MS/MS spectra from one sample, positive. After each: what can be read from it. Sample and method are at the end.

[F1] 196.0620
(121.0299 100) <C7H5O2+ (C2H5NO2 lost)>
(120.0450 37) <C7H6NO+ (C2H4O3 lost)>
(183.0691 29)
(92.0495 11) <C6H6N+>
(111.0447 5) <C6H7O2+ (C3H3NO2 lost)>
(93.0340 4) <C6H5O+>
(154.0655 4)
(122.0322 4)
(140.0463 4)
(65.0387 3)
(135.0944 2)
Result: Ion C9H10NO4+, likely [M+H]+ of C9H9NO4; structure open. Class: Benzene and substituted derivatives. (p = 0.97). RT 0.6 min.
Candidates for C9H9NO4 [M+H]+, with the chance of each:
  Salicyluric acid, O=C(O)CNC(=O)c1ccccc1O: 0.09
  4-Hydroxyhippuric acid, O=C(O)CNC(=O)c1ccc(O)cc1: 0.05
  m-Hydroxyhippuric acid, O=C(O)CNC(=O)c1cccc(O)c1: 0.04
  not listed: 0.82

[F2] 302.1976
(85.0281 100) <C4H5O2+>
(228.1040 39)
(213.0800 38)
(302.1974 37) <C15H28NO5+ (precursor)>
(144.1026 26) <C7H14NO2+>
(125.0598 20) <C7H9O2+>
(113.0604 19) <C6H9O2+>
(130.0514 19) <C5H8NO3+>
(197.0831 18)
(102.0910 17) <C5H12NO+>
(95.0862 16) <C7H11+>
(123.0828 15)
(86.0951 15)
(143.1190 15)
(145.0611 14)
(81.0707 14) <C6H9+>
(170.0285 13)
(129.0565 12)
Result: CAR 8:1;O, C15H27NO5, [M+H]+; acylcarnitine by its class-specific fragments. The places of the oxygens and of any double bond are not determined. RT 0.8 min.

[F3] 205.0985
(118.0655 100) <C8H8N+ (*c1c[nH]c2ccccc12)>
(146.0611 99) <C9H8NO+ (C2H5NO lost)>
(143.0734 47) <C10H9N+•>
(144.0814 43) <C10H10N+ (CH3NO2 lost)>
(132.0812 30) <C9H10N+ (*Cc1c[nH]c2ccccc12)>
(142.0661 23) <C10H8N+ (CH5NO2 lost)>
(115.0545 21) <C9H7+ (C2H6N2O2 lost)>
(130.0655 21) <C9H8N+ indolylmethyl (quinolinium)>
(170.0610 17) <C11H8NO+ (H2O + NH3 lost)>
(117.0589 15) <C8H7N+•>
(159.0924 14) <C10H11N2+ tryptophan immonium>
(188.0724 13) <C11H10NO2+ (NH3 lost)>
(91.0546 8) <C7H7+>
(119.0691 7)
(147.0647 7)
(132.0453 6)
(178.0517 6)
(155.0615 5)
Result: [M+H]+ of Tryptophan (C11H12N2O2); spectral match. NC(Cc1c[nH]c2ccccc12)C(=O)O. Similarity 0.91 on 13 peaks. RT 1.0 min.

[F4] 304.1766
(85.0285 100) <C4H5O2+>
(125.0602 42) <C7H9O2+>
(302.1977 25)
(144.1040 21)
(304.1797 18) <C14H26NO6+ (precursor)>
(143.0722 16)
(95.0860 16) <C7H11+>
(227.0914 13) <C11H15O5+ (C3H11NO lost)>
(81.0704 11) <C6H9+>
(115.0765 10) <C6H11O2+>
(123.0800 9) <C8H11O+>
(97.0659 9) <C6H9O+>
(245.1042 8) <C11H17O6+ (C3H9N lost)>
(141.0914 6) <C8H13O2+>
(130.0533 5)
(103.0393 5) <C4H7O3+>
(93.0705 4) <C7H9+>
(162.0558 4) <C9H8NO2+>
Result: Fragments are those of a acylcarnitine. Mass fits CAR 7:1;O2, C14H25NO6, as [M+H]+. RT 1.1 min.

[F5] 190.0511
(162.0564 100) <C9H8NO2+ (CO lost)>
(144.0451 24) <C9H6NO+ (CH2O2 lost)>
(116.0498 23) <C8H6N+ (C2H2O3 lost)>
(146.0608 10)
(163.0592 8)
(118.0649 7)
(89.0389 6) <C7H5+>
(143.0737 5)
(117.0565 3)
(115.0542 3)
(190.0503 2) <C10H8NO3+ (precursor)>
Result: Formula C10H7NO3, ion [M+H]+. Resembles Kynurenic acid (OC(=O)c1cc(=O)c2ccccc2[nH]1) but not peak for peak; possibly an isomer. Ambiguous: 1-oxo-1,2-dihydroisoquinoline-3-carboxylic acid (O=C(O)c1cc2ccccc2c(=O)[nH]1) fits too. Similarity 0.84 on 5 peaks. RT 1.1 min.

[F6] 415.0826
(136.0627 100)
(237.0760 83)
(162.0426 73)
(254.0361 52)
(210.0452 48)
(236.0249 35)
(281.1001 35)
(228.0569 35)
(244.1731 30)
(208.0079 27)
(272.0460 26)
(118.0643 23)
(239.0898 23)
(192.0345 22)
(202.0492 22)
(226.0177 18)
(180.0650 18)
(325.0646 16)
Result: No annotation. RT 1.3 min.

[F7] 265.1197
(130.0504 100) <C5H8NO3+ (*C(CCC(=N)O)C(=O)O)>
(91.0542 38) <C7H7+ benzyl/tropylium>
(84.0446 34) <C4H6NO+>
(136.0764 12) <C8H10NO+ (*N=C(O)Cc1ccccc1)>
(147.0773 6) <C5H11N2O3+>
(131.0546 4)
(129.0664 4) <C5H9N2O2+>
(198.0513 3)
(101.0714 3) <C4H9N2O+>
(192.0347 3)
(196.0557 3)
(105.0338 3)
(83.0606 3) <C4H7N2+>
(92.0576 2)
(210.0463 2)
Result: C13H16N2O4, seen as [M+H]+. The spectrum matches Phenylacetylglutamine, N=C(O)CCC(N=C(O)Cc1ccccc1)C(=O)O (MSI level 2). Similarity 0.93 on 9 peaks. RT 1.5 min.

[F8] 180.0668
(105.0348 100) <C7H5O+ (C2H5NO2 lost)>
(167.0741 24)
(95.0494 20) <C6H7O+ (C3H3NO2 lost)>
(77.0387 18) <C6H5+>
(106.0391 5)
Result: Ion formula C9H10NO3+; adduct and structure open. Class: Benzene and substituted derivatives. (p = 1.00). RT 1.5 min.

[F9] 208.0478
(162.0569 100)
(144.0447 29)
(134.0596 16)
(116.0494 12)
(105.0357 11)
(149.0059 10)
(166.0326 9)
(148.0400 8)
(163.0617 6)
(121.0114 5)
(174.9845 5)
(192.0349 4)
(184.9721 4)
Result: No annotation. RT 1.7 min.

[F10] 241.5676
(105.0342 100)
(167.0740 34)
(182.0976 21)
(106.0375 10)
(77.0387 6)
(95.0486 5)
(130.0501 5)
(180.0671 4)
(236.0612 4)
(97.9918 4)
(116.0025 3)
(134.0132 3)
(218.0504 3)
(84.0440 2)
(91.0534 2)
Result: No confident match or formula. RT 1.7 min.

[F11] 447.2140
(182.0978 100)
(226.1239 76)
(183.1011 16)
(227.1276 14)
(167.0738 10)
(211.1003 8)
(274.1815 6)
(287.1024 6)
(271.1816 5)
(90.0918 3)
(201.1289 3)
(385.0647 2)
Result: Unassigned. RT 1.8 min.

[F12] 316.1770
(277.0876 100)
(85.0287 92) <C4H5O2+>
(91.0547 83) <C7H7+>
(121.0287 69) <C7H5O2+>
(316.1773 67) <C15H26NO6+ (precursor)>
(137.0604 65) <C8H9O2+>
(259.0758 57)
(142.0167 43)
(109.0657 40) <C7H9O+>
(155.0715 37) <C8H11O3+>
(144.1033 30) <C7H14NO2+>
(221.0472 30)
(158.0459 27) <C6H8NO4+>
(149.0604 25) <C9H9O2+>
(140.0180 24)
(160.0287 24)
(216.1242 22) <C10H18NO4+>
(167.0354 22) <C8H7O4+>
Result: CAR 8:2;O2, C15H25NO6, [M+H]+; acylcarnitine by its class-specific fragments. RT 1.8 min.

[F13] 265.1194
(130.0505 100) <C5H8NO3+ (*C(CCC(=N)O)C(=O)O)>
(91.0545 45) <C7H7+ benzyl/tropylium>
(84.0447 44) <C4H6NO+>
(136.0765 13) <C8H10NO+ (*N=C(O)Cc1ccccc1)>
(147.0769 6) <C5H11N2O3+>
(163.0040 6)
(144.9934 5)
(129.0678 5)
(175.0877 5)
(131.0534 4)
(83.0613 4) <C4H7N2+>
(158.0607 4)
(98.9873 4)
(157.0773 3)
(181.0145 3)
(84.9607 3)
(92.0574 3)
(101.0709 3) <C4H9N2O+>
Result: Phenylacetylglutamine, C13H16N2O4, [M+H]+, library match (level 2). SMILES OC(Cc1ccccc1)=NC(CCC(=N)O)C(=O)O. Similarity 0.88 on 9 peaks. RT 2.1 min.

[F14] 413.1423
(136.0621 100) <C5H6N5+ protonated adenine>
(162.0419 81) <C6H4N5O+>
(281.0999 40)
(137.0653 9)
(163.0442 6)
(120.0664 6) <C4H10NO3+ (*NC(C(=O)O)C(C)O)>
(282.1011 5)
(231.0167 4)
(255.0202 3)
(213.0081 3)
(194.9994 3)
(205.0119 2)
Result: Neutral formula C15H20N6O8 ([M+H]+); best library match N6-Threonylcarbamoyladenosine, SMILES CC(O)C(NC(=O)Nc1ncnc2c1ncn2C1OC(CO)C(O)C1O)C(=O)O. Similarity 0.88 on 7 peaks. RT 2.2 min.

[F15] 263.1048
(158.0614 100) <C10H8NO+>
(120.0816 97) <C8H10N+>
(157.0773 78) <C10H9N2+>
(130.0653 76) <C9H8N+>
(175.0875 73) <C10H11N2O+ (C3H4O3 lost)>
(85.0286 48) <C4H5O2+>
(132.0451 41) <C8H6NO+>
(163.0037 38)
(144.9922 33)
(98.9870 25)
(116.0709 24) <C5H10NO2+>
(181.0130 18)
(105.0338 16) <C7H5O+>
(103.0552 16) <C8H7+>
(84.9601 15)
(159.0648 13)
(116.9969 10)
(221.0917 8) <C11H13N2O3+ (C2H2O lost)>
Result: Ion C13H15N2O4+, likely [M+H]+ of C13H14N2O4; structure open. (p = 0.98). RT 2.3 min.
Candidates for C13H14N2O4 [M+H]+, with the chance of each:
  2-acetamido-3-(2-oxo-1,3-dihydroindol-3-yl)propanoic acid, CC(=O)NC(CC1C(=O)Nc2ccccc21)C(=O)O: 0.30
  CC(=O)N1C(C(=O)O)CC2(O)c3ccccc3NC12: 0.15
  not listed: 0.55

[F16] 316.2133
(102.0912 100) <C5H12NO+>
(85.0285 55) <C4H5O2+>
(121.0294 48) <C7H5O2+>
(157.0871 38) <C8H13O3+>
(123.1174 34) <C9H15+>
(139.0762 33) <C8H11O2+>
(316.2132 31) <C16H30NO5+ (precursor)>
(175.0985 18)
(149.0609 15) <C9H9O2+>
(111.0811 14) <C7H11O+>
(259.1173 13)
(128.1082 12) <C7H14NO+>
(144.1024 12) <C7H14NO2+>
(115.0392 12) <C5H7O3+>
(194.0122 10)
(208.0300 9)
(105.0331 9) <C7H5O+>
(95.0850 9) <C7H11+>
Result: acylcarnitine; CAR 9:1;O; C16H29NO5; [M+H]+. Only the carbons, unsaturation and extra oxygens of the chain are known. RT 2.5 min.

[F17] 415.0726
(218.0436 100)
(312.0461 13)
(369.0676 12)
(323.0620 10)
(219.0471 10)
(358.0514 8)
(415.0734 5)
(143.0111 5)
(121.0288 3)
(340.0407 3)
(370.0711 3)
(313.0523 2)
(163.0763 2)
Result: Unassigned. RT 2.5 min.

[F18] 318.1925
(157.0867 100) <C8H13O3+>
(85.0285 95) <C4H5O2+>
(318.1926 69) <C15H28NO6+ (precursor)>
(139.0760 60) <C8H11O2+>
(175.0976 28) <C8H15O4+>
(111.0807 26) <C7H11O+>
(144.1026 25) <C7H14NO2+>
(83.0854 19) <C6H11+>
(259.1198 19) <C12H19O6+ (C3H9N lost)>
(241.1087 17) <C12H17O5+ (C3H11NO lost)>
(213.1143 9) <C11H17O4+>
(121.0659 9) <C8H9O+>
(121.0287 9) <C7H5O2+>
(93.0694 7) <C7H9+>
(252.0191 7)
(140.0808 6)
(158.0910 6)
(95.0841 6)
Result: CAR 8:1;O2, C15H27NO6, [M+H]+; acylcarnitine by its class-specific fragments. RT 2.6 min.

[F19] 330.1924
(123.0810 100) <C8H11O+>
(85.0285 78) <C4H5O2+>
(151.0761 66) <C9H11O2+>
(330.1919 53) <C16H28NO6+ (precursor)>
(154.0873 32) <C8H12NO2+>
(144.1031 28) <C7H14NO2+>
(149.0612 27) <C9H9O2+>
(123.1175 27) <C9H15+>
(95.0857 26) <C7H11+>
(253.1438 18) <C14H21O4+ (C2H7NO2 lost)>
(169.0865 13) <C9H13O3+>
(81.0702 12) <C6H9+>
(253.1080 12) <C13H17O5+ (C3H11NO lost)>
(105.0704 10) <C8H9+>
(124.0845 9)
(225.1153 8)
(105.0341 7) <C7H5O+>
(79.0535 7)
Result: Lipid: CAR 9:2;O2 (C16H27NO6, [M+H]+). RT 2.7 min.

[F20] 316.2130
(109.1012 100) <C8H13+>
(85.0282 64) <C4H5O2+>
(130.0652 60) <C9H8N+>
(149.0606 55) <C9H9O2+>
(316.2125 27) <C16H30NO5+ (precursor)>
(105.0328 27)
(144.1035 25) <C7H14NO2+>
(111.0804 17) <C7H11O+>
(148.0403 15) <C8H6NO2+>
(155.1078 14) <C9H15O2+>
(150.0646 14)
(146.0616 13) <C9H8NO+>
(137.0967 13) <C9H13O+>
(95.0856 13) <C7H11+>
(314.1985 12)
(229.0745 11)
(110.1039 11)
(256.1739 11)
Result: [M+H]+ of CAR 9:1;O, C16H29NO5 (rule-based lipid annotation). Only the carbons, unsaturation and extra oxygens of the chain are known. RT 2.9 min.

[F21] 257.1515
(130.0506 100) <C5H8NO3+>
(167.0741 71) <C12H9N+•>
(182.0976 50)
(84.0446 37) <C4H6NO+>
(147.0776 18) <C5H11N2O3+>
(83.0852 10) <C6H11+>
(168.0779 8)
(111.0806 7) <C7H11O+>
(129.0674 5) <C5H9N2O2+>
(183.1027 5)
(128.1056 5)
(101.0712 5) <C4H9N2O+>
(198.9995 5)
(85.0286 4) <C4H5O2+>
(234.9518 4)
(83.0604 3)
(240.1954 3)
(131.0547 3)
Result: Ion formula C12H21N2O4+; adduct and structure open. (p = 0.99). RT 3.0 min.
Candidates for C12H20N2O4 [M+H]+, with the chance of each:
  C=CCCCCC(=O)NC(CCC(N)=O)C(=O)O (in silico): 0.12
  N(2)-[(2E)-3-methylhex-2-enoyl]-glutamine, CCCC(C)=CC(=O)NC(CCC(N)=O)C(=O)O: 0.06
  not listed: 0.82

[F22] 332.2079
(85.0282 100) <C4H5O2+>
(332.2095 72) <C16H30NO6+ (precursor)>
(231.0547 69)
(171.1032 67) <C9H15O3+>
(125.0963 64) <C8H13O+>
(249.0658 57)
(153.0923 50) <C9H13O2+>
(149.0591 45)
(189.1127 38) <C9H17O4+>
(97.1012 33) <C7H13+>
(213.0447 26)
(144.1022 22) <C7H14NO2+>
(107.0855 16) <C8H11+>
(143.1059 15)
(273.1352 12) <C13H21O6+ (C3H9N lost)>
(195.0323 11)
(330.2281 11)
(255.1249 10) <C13H19O5+ (C3H11NO lost)>
Result: CAR 9:1;O2, C16H29NO6, [M+H]+; acylcarnitine by its class-specific fragments. RT 3.0 min.

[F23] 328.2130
(85.0281 100) <C4H5O2+>
(328.2134 64) <C17H30NO5+ (precursor)>
(149.0973 45) <C10H13O+>
(121.1015 30) <C9H13+>
(144.1029 29) <C7H14NO2+>
(107.0857 25) <C8H11+>
(123.1169 25) <C9H15+>
(167.1080 20) <C10H15O2+>
(125.0967 18) <C8H13O+>
(93.0703 16) <C7H9+>
(253.1460 15) <C14H21O4+ (C3H9NO lost)>
(165.0916 11) <C10H13O2+>
(131.0866 10) <C10H11+>
(139.1118 9) <C9H15O+>
(151.1117 9) <C10H15O+>
(137.0968 9) <C9H13O+>
(79.0547 9) <C6H7+>
(81.0699 8) <C6H9+>
Result: [M+H]+ of CAR 10:2;O, C17H29NO5 (rule-based lipid annotation). RT 3.0 min.

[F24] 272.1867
(85.0284 100) <C4H5O2+>
(167.0736 73)
(182.0974 64)
(213.1134 30) <C11H17O4+ (C3H9N lost)>
(272.1860 26) <C14H26NO4+ (precursor)>
(183.1009 13)
(168.0775 13)
(144.1021 10) <C7H14NO2+>
(83.0856 10) <C6H11+>
(129.0902 5)
(213.0442 5)
(231.0581 4)
(86.0321 4)
(183.0706 3)
(198.0895 3)
(214.1154 3)
(111.0792 2)
Result: [M+H]+ of CAR 7:1, C14H25NO4 (rule-based lipid annotation). RT 3.0 min.

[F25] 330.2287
(85.0286 100) <C4H5O2+>
(330.2284 51) <C17H32NO5+ (precursor)>
(149.0605 43) <C9H9O2+>
(328.2127 39)
(109.1011 34) <C8H13+>
(107.0860 29) <C8H11+>
(144.1034 27) <C7H14NO2+>
(151.1124 23) <C10H15O+>
(133.1014 18) <C10H13+>
(253.1452 18) <C14H21O4+ (C3H11NO lost)>
(149.0970 17) <C10H13O+>
(167.1080 14) <C10H15O2+>
(121.1011 14) <C9H13+>
(123.1172 11) <C9H15+>
(93.0697 11) <C7H9+>
(105.0693 10)
(95.0848 10)
(131.0865 10) <C10H11+>
Result: Lipid: CAR 10:1;O (C17H31NO5, [M+H]+). RT 3.1 min.

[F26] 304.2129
(85.0286 100) <C4H5O2+>
(304.2133 50) <C15H30NO5+ (precursor)>
(213.0076 20)
(144.1020 19) <C7H14NO2+>
(188.0706 15)
(146.0603 14) <C9H8NO+>
(159.0906 12)
(145.0506 12) <C6H9O4+>
(227.1300 11) <C12H19O4+ (C3H11NO lost)>
(194.9965 10)
(86.0313 8)
(231.0183 8)
(125.0961 8) <C8H13O+>
(130.0647 7) <C9H8N+>
(103.0398 6) <C4H7O3+>
(276.0555 6)
(180.1028 5)
(105.0331 5) <C7H5O+>
Result: Fragments are those of a acylcarnitine. Mass fits CAR 8:0;O, C15H29NO5, as [M+H]+. RT 3.2 min.

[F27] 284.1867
(85.0285 100) <C4H5O2+>
(95.0854 18) <C7H11+>
(144.1024 14) <C7H14NO2+>
(284.1872 11) <C15H26NO4+ (precursor)>
(225.1134 11) <C12H17O4+ (C3H9N lost)>
(123.0807 6) <C8H11O+>
(86.0308 6)
(93.0703 4) <C7H9+>
(134.0982 4)
(197.0819 4)
(81.0692 4)
(217.0746 3)
(213.0076 3)
(105.0696 3)
(199.0646 3)
(129.0794 2)
(243.0567 2)
(167.0740 2)
Result: CAR 8:2, C15H25NO4, [M+H]+; acylcarnitine by its class-specific fragments. Double-bond position and branching are not determined. RT 3.2 min.

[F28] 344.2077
(344.2081 100) <C17H30NO6+ (precursor)>
(85.0284 98) <C4H5O2+>
(239.1294 92) <C13H19O4+>
(95.0857 83) <C7H11+>
(137.0967 63) <C9H13O+>
(165.0916 56) <C10H13O2+>
(119.0858 36) <C9H11+>
(144.1025 35) <C7H14NO2+>
(109.1012 34) <C8H13+>
(147.0814 31) <C10H11O+>
(285.1362 25) <C14H21O6+ (C3H9N lost)>
(240.1343 11)
(267.1241 11) <C14H19O5+ (C3H11NO lost)>
(185.0816 11) <C9H13O4+>
(93.0700 10) <C7H9+>
(275.0520 9)
(105.0706 8) <C8H9+>
(91.0545 8) <C7H7+>
Result: acylcarnitine; CAR 10:2;O2; C17H29NO6; [M+H]+. RT 3.3 min.

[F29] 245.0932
(170.0610 100) <C11H8NO+ (C2H5NO2 lost)>
(142.0659 19) <C10H8N+>
(115.0544 17) <C9H7+>
(171.0640 9)
(130.0659 3)
Result: Ion C13H13N2O3+, likely [M+H]+ of C13H12N2O3; structure open. (p = 1.00). RT 3.3 min.
Candidates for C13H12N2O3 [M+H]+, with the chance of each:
  Indolyl-3-acryloylglycine, O=C(O)CNC(=O)C=Cc1c[nH]c2ccccc12: 0.30
  2-[3-(1H-indol-2-yl)prop-2-enoylamino]acetic acid, O=C(O)CNC(=O)C=Cc1cc2ccccc2[nH]1: 0.18
  not listed: 0.52

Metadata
Organism or sample type: Homo sapiens
Mass spectrometer: impact
Method: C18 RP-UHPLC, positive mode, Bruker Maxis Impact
Clinical group: type 1 diabetes
Material: Urine
Title: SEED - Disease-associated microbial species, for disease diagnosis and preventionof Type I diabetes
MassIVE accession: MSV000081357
